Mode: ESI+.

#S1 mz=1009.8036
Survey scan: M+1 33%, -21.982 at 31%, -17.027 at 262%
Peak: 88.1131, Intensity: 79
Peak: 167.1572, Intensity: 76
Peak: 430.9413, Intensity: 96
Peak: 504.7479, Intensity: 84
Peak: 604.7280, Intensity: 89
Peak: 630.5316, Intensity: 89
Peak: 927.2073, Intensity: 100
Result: No confident match or formula. Eluted at 15.0 min. Collision energy 40.

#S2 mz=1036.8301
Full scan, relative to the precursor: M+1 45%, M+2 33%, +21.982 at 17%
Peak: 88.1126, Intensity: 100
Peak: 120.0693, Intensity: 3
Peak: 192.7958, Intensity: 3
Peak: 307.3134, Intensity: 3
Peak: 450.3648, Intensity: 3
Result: Unknown. Eluted at 15.0 min. Collision energy 40.

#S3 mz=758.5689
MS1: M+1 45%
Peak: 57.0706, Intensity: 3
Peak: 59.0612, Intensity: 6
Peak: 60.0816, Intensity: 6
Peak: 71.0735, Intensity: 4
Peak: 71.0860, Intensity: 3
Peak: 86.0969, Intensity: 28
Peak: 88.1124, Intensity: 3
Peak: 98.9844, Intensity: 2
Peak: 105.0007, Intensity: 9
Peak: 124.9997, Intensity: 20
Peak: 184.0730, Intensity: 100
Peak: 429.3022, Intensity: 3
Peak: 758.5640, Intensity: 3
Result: [M+H]+ of PC 34:2, C42H80NO8P (rule-based lipid annotation). Eluted at 14.9 min. Collision energy 40.
Fragment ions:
- 758.5640 precursor
- 124.9997 C2H6O4P+
- 86.0969 C5H12N+
- 60.0816 C3H10N+

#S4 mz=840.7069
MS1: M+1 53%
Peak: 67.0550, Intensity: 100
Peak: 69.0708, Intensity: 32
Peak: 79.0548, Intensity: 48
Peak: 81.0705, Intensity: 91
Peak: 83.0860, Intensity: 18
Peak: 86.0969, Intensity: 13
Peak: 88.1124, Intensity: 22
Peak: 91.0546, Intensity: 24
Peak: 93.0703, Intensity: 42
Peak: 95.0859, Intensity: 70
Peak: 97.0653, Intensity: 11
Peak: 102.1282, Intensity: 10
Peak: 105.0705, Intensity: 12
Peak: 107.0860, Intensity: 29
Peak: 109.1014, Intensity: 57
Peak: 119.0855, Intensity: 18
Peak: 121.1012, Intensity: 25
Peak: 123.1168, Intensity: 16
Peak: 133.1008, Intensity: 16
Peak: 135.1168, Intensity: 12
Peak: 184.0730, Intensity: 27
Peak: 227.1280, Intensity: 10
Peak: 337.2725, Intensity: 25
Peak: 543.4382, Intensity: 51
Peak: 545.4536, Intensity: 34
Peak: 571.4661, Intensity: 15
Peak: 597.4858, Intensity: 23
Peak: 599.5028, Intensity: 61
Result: The ion is C53H94NO6+. Class: Glycerolipids. Eluted at 14.9 min. Collision energy 40.
Fragment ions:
- 599.5028 C39H67O4+
- 597.4858 C39H65O4+
- 227.1280 C12H19O4+
- 135.1168 C10H15+
- 133.1008 C10H13+
- 123.1168 C9H15+
- 121.1012 C9H13+
- 119.0855 C9H11+
- 109.1014 C8H13+
- 107.0860 C8H11+
- 105.0705 C8H9+
- 97.0653 C6H9O+
- 95.0859 C7H11+
- 93.0703 C7H9+
- 91.0546 C7H7+
- 83.0860 C6H11+
- 81.0705 C6H9+
- 79.0548 C6H7+
- 69.0708 C5H9+
- 67.0550 C5H7+

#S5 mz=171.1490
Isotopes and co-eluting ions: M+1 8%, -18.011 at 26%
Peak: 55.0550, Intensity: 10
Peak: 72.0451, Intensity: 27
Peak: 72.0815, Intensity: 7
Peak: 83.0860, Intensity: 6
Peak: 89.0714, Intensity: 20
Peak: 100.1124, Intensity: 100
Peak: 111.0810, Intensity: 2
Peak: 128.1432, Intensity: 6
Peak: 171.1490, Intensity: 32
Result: Likely formula C9H18N2O ([M+H]+, ion C9H19N2O+). Eluted at 14.9 min. Collision energy 40.
Fragment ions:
- 171.1490 precursor
- 128.1432 C8H18N+ (loss of HNCO)
- 100.1124 C6H14N+ (loss of C3H5NO)
- 89.0714 C3H9N2O+ (loss of C6H10)
- 83.0860 C6H11+ (loss of C3H8N2O)
- 72.0815 C4H10N+ (loss of C5H9NO)
- 72.0451 C3H6NO+ (loss of C6H13N)
- 55.0550 C4H7+

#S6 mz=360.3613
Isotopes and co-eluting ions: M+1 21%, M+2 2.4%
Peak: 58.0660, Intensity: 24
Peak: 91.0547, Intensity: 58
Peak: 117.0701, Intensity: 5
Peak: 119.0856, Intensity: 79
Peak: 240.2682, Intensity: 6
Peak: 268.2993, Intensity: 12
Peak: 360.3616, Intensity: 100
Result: Likely formula C25H46N ([M]+, ion C25H46N+). Class: Benzene and substituted derivatives. Eluted at 15.0 min. Collision energy 40.
Fragment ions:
- 360.3616 precursor
- 268.2993 C18H38N+ (loss of C7H8)
- 240.2682 C16H34N+
- 119.0856 C9H11+
- 117.0701 C9H9+
- 91.0547 C7H7+
- 58.0660 C3H8N+
Structure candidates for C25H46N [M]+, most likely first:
- (4-ethylphenyl)methyl-dimethyl-tetradecylazanium, CCCCCCCCCCCCCC[N+](C)(C)Cc1ccc(CC)cc1 (0.49)
- Cetalkonium, CCCCCCCCCCCCCCCC[N+](C)(C)Cc1ccccc1 (0.13)
- something else (0.38)

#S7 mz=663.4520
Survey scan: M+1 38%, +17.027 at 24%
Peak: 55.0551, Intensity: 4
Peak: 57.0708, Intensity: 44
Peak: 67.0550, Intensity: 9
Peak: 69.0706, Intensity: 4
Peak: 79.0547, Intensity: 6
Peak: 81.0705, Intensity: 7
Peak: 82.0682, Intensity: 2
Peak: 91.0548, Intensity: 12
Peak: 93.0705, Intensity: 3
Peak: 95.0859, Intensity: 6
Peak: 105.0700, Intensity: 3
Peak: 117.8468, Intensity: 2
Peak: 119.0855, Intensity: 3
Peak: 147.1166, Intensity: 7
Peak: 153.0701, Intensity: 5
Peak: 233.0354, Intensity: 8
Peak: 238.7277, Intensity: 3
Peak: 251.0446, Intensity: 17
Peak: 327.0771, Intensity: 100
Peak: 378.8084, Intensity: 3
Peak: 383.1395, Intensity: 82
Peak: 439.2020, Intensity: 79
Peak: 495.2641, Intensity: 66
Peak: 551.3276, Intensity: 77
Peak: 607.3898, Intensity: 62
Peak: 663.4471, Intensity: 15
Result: No annotation. Eluted at 15.0 min. Collision energy 40.

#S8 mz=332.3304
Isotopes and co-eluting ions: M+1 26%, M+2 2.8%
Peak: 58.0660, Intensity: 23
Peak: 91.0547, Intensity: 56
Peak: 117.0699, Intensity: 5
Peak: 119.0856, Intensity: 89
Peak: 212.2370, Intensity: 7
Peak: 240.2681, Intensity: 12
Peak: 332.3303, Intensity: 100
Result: Ion formula probably C23H42N+. Eluted at 15.0 min. Collision energy 40.
Fragment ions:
- 332.3303 precursor
- 240.2681 C16H34N+ (loss of C7H8)
- 212.2370 C14H30N+
- 119.0856 C9H11+
- 117.0699 C9H9+
- 91.0547 C7H7+
- 58.0660 C3H8N+
Structure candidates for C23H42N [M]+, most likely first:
- dodecyl-[(4-ethylphenyl)methyl]-dimethylazanium, CCCCCCCCCCCC[N+](C)(C)Cc1ccc(CC)cc1 (0.27)
- Benzyl-dimethyl-tetradecylammonium, CCCCCCCCCCCCCC[N+](C)(C)Cc1ccccc1 (0.08)
- dodecyl-dimethyl-(1-phenylpropan-2-yl)azanium, CCCCCCCCCCCC[N+](C)(C)C(C)Cc1ccccc1 (0.06)
- something else (0.59)

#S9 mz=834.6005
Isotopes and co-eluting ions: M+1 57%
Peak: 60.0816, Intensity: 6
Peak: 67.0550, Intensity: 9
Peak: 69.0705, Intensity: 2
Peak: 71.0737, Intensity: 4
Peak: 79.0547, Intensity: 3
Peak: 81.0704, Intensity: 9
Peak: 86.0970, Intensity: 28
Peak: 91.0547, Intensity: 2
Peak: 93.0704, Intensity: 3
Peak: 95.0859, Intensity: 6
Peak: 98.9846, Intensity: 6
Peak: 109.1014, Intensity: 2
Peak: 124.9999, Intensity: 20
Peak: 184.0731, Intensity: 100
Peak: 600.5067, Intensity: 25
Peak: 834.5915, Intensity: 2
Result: Lipid: PC 40:6 (C48H84NO8P, [M+H]+). Only the total of carbons and double bonds is known. Eluted at 15.0 min. Collision energy 40.
Fragment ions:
- 124.9999 C2H6O4P+
- 98.9846 H4O4P+
- 95.0859 C7H11+
- 86.0970 C5H12N+
- 81.0704 C6H9+
- 67.0550 C5H7+
- 60.0816 C3H10N+

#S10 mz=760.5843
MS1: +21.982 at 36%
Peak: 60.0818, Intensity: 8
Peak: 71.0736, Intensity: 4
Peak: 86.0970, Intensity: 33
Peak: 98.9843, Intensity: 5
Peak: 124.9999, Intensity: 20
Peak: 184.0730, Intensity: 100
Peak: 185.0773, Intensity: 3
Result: Lipid: PC 34:1 (C42H82NO8P, [M+H]+). Only the total of carbons and double bonds is known. Eluted at 15.0 min. Collision energy 40.
Fragment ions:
- 124.9999 C2H6O4P+
- 98.9843 H4O4P+
- 86.0970 C5H12N+
- 60.0818 C3H10N+

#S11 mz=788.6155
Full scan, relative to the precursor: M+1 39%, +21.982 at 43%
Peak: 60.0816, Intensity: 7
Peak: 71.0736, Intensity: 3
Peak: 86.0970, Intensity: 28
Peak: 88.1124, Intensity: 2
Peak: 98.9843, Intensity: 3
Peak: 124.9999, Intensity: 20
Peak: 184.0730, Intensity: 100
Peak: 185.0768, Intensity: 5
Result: Fragments are those of a phosphatidylcholine. Mass fits PC 36:1, C44H86NO8P, as [M+H]+. Sum composition; the individual chains are not resolved. Eluted at 15.0 min. Collision energy 40.
Fragment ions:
- 124.9999 C2H6O4P+
- 86.0970 C5H12N+
- 60.0816 C3H10N+

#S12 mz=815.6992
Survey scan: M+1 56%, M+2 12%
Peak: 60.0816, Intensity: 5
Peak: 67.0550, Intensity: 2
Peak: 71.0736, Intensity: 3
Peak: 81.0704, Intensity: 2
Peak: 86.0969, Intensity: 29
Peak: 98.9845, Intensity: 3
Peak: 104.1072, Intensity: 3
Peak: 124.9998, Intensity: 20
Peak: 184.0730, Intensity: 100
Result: SM 42:1;O2, C47H95N2O6P, [M+H]+; sphingomyelin by its class-specific fragments. Eluted at 15.0 min. Collision energy 40.
Fragment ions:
- 124.9998 C2H6O4P+
- 86.0969 C5H12N+
- 60.0816 C3H10N+

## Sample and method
Species: Mus musculus
MS platform: Thermo Q Exactive Plus Orbitrap
Treatment: transverse aortic constriction
Method: positive ion mode, reversed phase C18
Material: heart
Time: 2 weeks post-surgery
Genotype: Fgf21 floxed control (wild type)
This injection: surgery: TAC
Title: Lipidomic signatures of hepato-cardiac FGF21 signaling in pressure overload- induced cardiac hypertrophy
